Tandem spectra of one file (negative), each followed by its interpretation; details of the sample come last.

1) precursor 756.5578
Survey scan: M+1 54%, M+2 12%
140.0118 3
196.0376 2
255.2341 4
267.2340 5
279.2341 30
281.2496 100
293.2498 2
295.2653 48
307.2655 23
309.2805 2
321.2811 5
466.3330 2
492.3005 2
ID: phosphatidylethanolamine; PE 18:1_19:1; C42H80NO8P; [M-H]-. Retention 11.6 min. Energy setting: 25.
Annotated peaks: 267.2340 C17H31O2-; 279.2341 C18H31O2-; 281.2496 C18H33O2-; 295.2653 C19H35O2-; 307.2655 C20H35O2-; 321.2811 C21H37O2-

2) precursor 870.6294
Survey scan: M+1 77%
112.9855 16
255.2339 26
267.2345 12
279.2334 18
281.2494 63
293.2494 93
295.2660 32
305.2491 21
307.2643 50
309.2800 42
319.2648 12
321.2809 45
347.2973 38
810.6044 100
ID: phosphatidylcholine; PC 39:3; C47H88NO8P; [M+HCOO]-. Retention 11.6 min. Energy setting: 25.
Annotated peaks: 255.2339 C16H31O2-; 267.2345 C17H31O2-; 279.2334 C18H31O2-; 281.2494 C18H33O2-; 293.2494 C19H33O2-; 295.2660 C19H35O2-; 305.2491 C20H33O2-; 307.2643 C20H35O2-; 309.2800 C20H37O2-; 319.2648 C21H35O2-; 321.2809 C21H37O2-; 347.2973 C23H39O2-; 810.6044 C46H85NO8P- loss of C2H4O2

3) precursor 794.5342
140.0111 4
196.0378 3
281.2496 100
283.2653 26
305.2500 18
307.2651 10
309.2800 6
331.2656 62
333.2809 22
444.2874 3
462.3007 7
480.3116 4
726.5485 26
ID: [M-H+HCOONa]- of PE O-36:3, C41H78NO7P. Another ion of the same compound would help confirm this. Retention 11.6 min. Energy setting: 25.
Annotated peaks: 281.2496 C18H33O2-; 283.2653 C18H35O2-; 305.2500 C20H33O2-; 307.2651 C20H35O2-; 309.2800 C20H37O2-; 331.2656 C22H35O2-; 333.2809 C22H37O2-; 462.3007 C23H45NO6P-; 480.3116 C23H47NO7P-; 726.5485 C41H77NO7P- loss of CHNaO2

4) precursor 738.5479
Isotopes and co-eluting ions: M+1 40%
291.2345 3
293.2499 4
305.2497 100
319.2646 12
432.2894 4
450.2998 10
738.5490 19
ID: Ion C42H77NO7P-, likely [M-H]- of C42H78NO7P; structure open. Retention 11.6 min. Energy setting: 25.
Annotated peaks: 305.2497 C20H33O2-; 319.2646 C21H35O2-; 450.2998 C22H45NO6P-; 738.5490 precursor

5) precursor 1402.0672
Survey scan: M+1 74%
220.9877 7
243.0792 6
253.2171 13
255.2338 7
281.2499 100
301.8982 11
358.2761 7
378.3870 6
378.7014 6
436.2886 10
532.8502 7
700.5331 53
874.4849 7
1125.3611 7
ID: [2M-H]- of PE O-34:2, C39H76NO7P. Another ion of the same compound would help confirm this. Retention 11.6 min. Energy setting: 25.
Annotated peaks: 255.2338 C16H31O2-; 281.2499 C18H33O2-; 358.2761 C23H36NO2-

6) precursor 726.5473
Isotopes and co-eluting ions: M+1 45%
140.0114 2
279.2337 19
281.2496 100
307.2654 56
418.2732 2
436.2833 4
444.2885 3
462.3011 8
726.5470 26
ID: Ion formula C41H77NO7P-; adduct and structure open. Retention 11.7 min. Energy setting: 25.
Annotated peaks: 279.2337 C18H31O2-; 281.2496 C18H33O2-; 307.2654 C20H35O2-; 462.3011 C23H45NO6P-; 726.5470 precursor

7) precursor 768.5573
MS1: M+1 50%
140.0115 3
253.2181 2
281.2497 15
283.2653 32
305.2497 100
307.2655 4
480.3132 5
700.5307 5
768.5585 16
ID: Level 3: PE 18:0_20:3 | C43H80NO8P | [M-H]-. Retention 11.6 min. Energy setting: 25.
Annotated peaks: 281.2497 C18H33O2-; 283.2653 C18H35O2-; 305.2497 C20H33O2-; 700.5307 C39H75NO7P- loss of C4H4O; 768.5585 precursor

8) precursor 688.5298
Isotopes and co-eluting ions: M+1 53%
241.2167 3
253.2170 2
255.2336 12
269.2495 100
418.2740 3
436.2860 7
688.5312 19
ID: Ion C38H75NO7P-, likely [M-H]- of C38H76NO7P; structure open. Class: Glycerophospholipids. Retention 11.7 min. Energy setting: 25.
Annotated peaks: 255.2336 C16H31O2-; 269.2495 C17H33O2-; 436.2860 C21H43NO6P-; 688.5312 precursor

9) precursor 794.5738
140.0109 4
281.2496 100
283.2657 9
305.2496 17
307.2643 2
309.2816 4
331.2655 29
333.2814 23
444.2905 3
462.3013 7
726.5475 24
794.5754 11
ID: Ion C45H81NO8P-, likely [M-H]- of C45H82NO8P; structure open. Class: Glycerophospholipids. Retention 11.6 min. Energy setting: 25.
Annotated peaks: 281.2496 C18H33O2-; 283.2657 C18H35O2-; 305.2496 C20H33O2-; 331.2655 C22H35O2-; 333.2814 C22H37O2-; 462.3013 C23H45NO6P-; 726.5475 C41H77NO7P- loss of C4H4O; 794.5754 precursor

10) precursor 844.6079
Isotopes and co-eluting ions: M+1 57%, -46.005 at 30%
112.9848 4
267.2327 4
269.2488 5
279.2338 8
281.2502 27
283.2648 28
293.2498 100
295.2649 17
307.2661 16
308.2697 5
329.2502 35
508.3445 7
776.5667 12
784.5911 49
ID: phosphatidylcholine; PC 37:2; C45H86NO8P; [M+HCOO]-. Retention 11.6 min. Energy setting: 25.
Annotated peaks: 269.2488 C17H33O2-; 279.2338 C18H31O2-; 281.2502 C18H33O2-; 283.2648 C18H35O2-; 293.2498 C19H33O2-; 295.2649 C19H35O2-; 307.2661 C20H35O2-; 329.2502 C22H33O2-

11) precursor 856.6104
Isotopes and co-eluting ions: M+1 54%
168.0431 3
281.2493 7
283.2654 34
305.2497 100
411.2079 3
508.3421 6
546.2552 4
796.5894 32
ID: phosphatidylcholine; PC 18:0_20:3; C46H86NO8P; [M+HCOO]-. Retention 11.5 min. Energy setting: 25.
Annotated peaks: 281.2493 C18H33O2-; 283.2654 C18H35O2-; 305.2497 C20H33O2-; 508.3421 C25H51NO7P-; 796.5894 C45H83NO8P- loss of C2H4O2

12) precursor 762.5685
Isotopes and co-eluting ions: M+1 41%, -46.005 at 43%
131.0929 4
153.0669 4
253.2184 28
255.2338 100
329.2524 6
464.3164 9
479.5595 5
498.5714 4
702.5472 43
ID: Ion formula C41H81NO9P-; adduct and structure open. Class: Glycerophospholipids. Retention 11.6 min. Energy setting: 25.
Annotated peaks: 253.2184 C16H29O2-; 255.2338 C16H31O2-; 464.3164 C23H47NO6P-; 702.5472 C39H77NO7P- loss of C2H4O2

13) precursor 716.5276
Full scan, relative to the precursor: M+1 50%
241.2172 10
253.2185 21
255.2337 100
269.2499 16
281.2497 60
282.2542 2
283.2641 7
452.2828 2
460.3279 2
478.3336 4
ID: phosphatidylethanolamine; PE 16:0_18:1; C39H76NO8P; [M-H]-. Retention 11.6 min. Energy setting: 25.
Annotated peaks: 241.2172 C15H29O2-; 253.2185 C16H29O2-; 255.2337 C16H31O2-; 269.2499 C17H33O2-; 281.2497 C18H33O2-

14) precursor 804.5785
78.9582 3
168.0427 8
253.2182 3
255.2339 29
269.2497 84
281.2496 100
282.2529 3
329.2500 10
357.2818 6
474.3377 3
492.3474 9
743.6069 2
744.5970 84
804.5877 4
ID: [M+HCOO]- of PC 34:1, C42H82NO8P. Retention 11.6 min. Energy setting: 25.
Annotated peaks: 168.0427 C4H11NO4P-; 255.2339 C16H31O2-; 269.2497 C17H33O2-; 281.2496 C18H33O2-; 329.2500 C22H33O2-; 357.2818 C24H37O2-; 492.3474 C25H51NO6P-; 804.5877 precursor

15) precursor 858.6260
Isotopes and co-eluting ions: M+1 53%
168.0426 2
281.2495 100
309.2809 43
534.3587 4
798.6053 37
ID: Level 3: PC 18:1_20:1 | C46H88NO8P | [M+HCOO]-. Retention 11.7 min. Energy setting: 25.
Annotated peaks: 281.2495 C18H33O2-; 309.2809 C20H37O2-; 534.3587 C27H53NO7P-; 798.6053 C45H85NO8P- loss of C2H4O2

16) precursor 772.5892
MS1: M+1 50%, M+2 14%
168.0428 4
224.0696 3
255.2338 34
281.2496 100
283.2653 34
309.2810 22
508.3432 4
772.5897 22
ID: Ion C43H83NO8P-, likely [M-H]- of C43H84NO8P; structure open. Retention 11.6 min. Energy setting: 25.
Annotated peaks: 168.0428 C4H11NO4P-; 255.2338 C16H31O2-; 281.2496 C18H33O2-; 283.2653 C18H35O2-; 309.2810 C20H37O2-; 772.5897 precursor
Possible structures for C43H84NO8P [M-H]- (probability): PE-NMe2(18:1(11Z)/18:0), CCCCCCC=CCCCCCCCCCC(=O)OCC(COP(=O)(O)OCCN(C)C)OC(=O)CCCCCCCCCCCCCCCCC (0.07); CCCCCCCCC=CCCCCCCCC(=O)OC(COC(=O)CCCCCCCCCCCCCCCCC)COP(=O)([O-])OC[N+](C)(C)C (0.04); something else (0.89)

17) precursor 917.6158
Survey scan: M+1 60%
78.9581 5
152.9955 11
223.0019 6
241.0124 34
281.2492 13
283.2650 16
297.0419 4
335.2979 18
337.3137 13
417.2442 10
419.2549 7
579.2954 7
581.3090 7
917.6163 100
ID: Level 3: PI 40:2 | C49H91O13P | [M-H]-. Retention 11.6 min. Energy setting: 25.
Annotated peaks: 152.9955 C3H6O5P-; 223.0019 C6H8O7P-; 241.0124 C6H10O8P-; 281.2492 C18H33O2-; 283.2650 C18H35O2-; 297.0419 C16H9O6-; 417.2442 C28H33O3-; 579.2954 C27H48O11P-; 917.6163 precursor

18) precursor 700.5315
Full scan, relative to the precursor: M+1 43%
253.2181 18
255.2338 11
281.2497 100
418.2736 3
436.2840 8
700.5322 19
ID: Ion formula C39H75NO7P-; adduct and structure open. Class: Glycerophospholipids. Retention 11.6 min. Energy setting: 25.
Annotated peaks: 253.2181 C16H29O2-; 255.2338 C16H31O2-; 281.2497 C18H33O2-; 436.2840 C21H43NO6P-; 700.5322 precursor

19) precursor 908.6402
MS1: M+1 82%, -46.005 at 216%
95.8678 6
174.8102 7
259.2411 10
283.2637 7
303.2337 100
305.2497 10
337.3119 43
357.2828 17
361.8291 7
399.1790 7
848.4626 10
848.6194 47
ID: phosphatidylcholine; PC 20:4_22:1; C50H90NO8P; [M+HCOO]-. Double-bond positions are not determined. Retention 11.7 min. Energy setting: 25.
Annotated peaks: 303.2337 C20H31O2-; 305.2497 C20H33O2-; 337.3119 C22H41O2-; 399.1790 C16H32O9P-; 848.6194 C49H87NO8P- loss of C2H4O2

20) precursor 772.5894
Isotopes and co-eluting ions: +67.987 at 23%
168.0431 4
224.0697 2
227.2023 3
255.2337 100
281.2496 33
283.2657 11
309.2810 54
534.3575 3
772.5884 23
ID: Ion formula C43H83NO8P-; adduct and structure open. Retention 11.5 min. Energy setting: 25.
Annotated peaks: 255.2337 C16H31O2-; 281.2496 C18H33O2-; 283.2657 C18H35O2-; 309.2810 C20H37O2-; 772.5884 precursor

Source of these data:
Source: Homo sapiens
Acquired on: ABI Sciex 6600 TripleTOF
Material: Cultured cells
Genotype: circLARP2 knockout
Strain: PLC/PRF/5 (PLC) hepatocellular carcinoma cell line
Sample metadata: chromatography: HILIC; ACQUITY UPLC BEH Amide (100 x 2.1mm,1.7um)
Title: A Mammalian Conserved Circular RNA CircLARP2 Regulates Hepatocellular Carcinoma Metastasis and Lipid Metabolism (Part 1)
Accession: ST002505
